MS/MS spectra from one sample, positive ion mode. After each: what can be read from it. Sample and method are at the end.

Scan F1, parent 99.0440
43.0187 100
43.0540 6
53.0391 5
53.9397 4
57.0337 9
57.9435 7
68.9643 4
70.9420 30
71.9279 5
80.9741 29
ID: Composition C5H7O2+; not identified further. Estimated probability 0.94.
Possible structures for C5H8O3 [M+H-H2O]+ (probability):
  30% Levulinic acid, CC(=O)CCC(=O)O
  70% other
Peak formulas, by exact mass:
  43.0187 C2H3O+ (C3H4O lost)
  43.0540 C3H7+ (C2O2 lost)
  53.0391 C4H5+ (CH2O2 lost)
  57.0337 C3H5O+ (C2H2O lost)

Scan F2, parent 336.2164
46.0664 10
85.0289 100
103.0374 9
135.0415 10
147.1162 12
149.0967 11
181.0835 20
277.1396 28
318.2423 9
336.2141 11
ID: Composition C19H30NO4+; not identified further. Estimated probability 0.93.
Peak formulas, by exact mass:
  85.0289 C4H5O2+
  147.1162 C11H15+ (C8H15NO4 lost)
  149.0967 C10H13O+ (C9H17NO3 lost)
  336.2141 C19H30NO4+ precursor

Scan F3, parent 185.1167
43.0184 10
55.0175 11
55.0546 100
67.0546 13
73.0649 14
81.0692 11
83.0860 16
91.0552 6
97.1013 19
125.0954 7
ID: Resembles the [M+H-H2O]+ spectrum of Azelaic acid (O=C(O)CCCCCCCC(=O)O, m/z 171.1016); the precursor differs by +CH2. Ion formula C10H17O3+. Most simply one more CH2 (methylated form or homolog), position undetermined. The scaffold is a hypothesis.
Peak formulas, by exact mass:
  55.0175 C3H3O+ (C7H14O2 lost)
  55.0546 C4H7+ (C6H10O3 lost)
  67.0546 C5H7+ (C5H10O3 lost)
  73.0649 C4H9O+ (C6H8O2 lost)
  81.0692 C6H9+ (C4H8O3 lost)
  83.0860 C6H11+ (C4H6O3 lost)
  97.1013 C7H13+ (C3H4O3 lost)
  125.0954 C8H13O+ (C2H4O2 lost)

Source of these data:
Source: Homo sapiens
MS platform: 6545 Q-TOF LC/MS
Title: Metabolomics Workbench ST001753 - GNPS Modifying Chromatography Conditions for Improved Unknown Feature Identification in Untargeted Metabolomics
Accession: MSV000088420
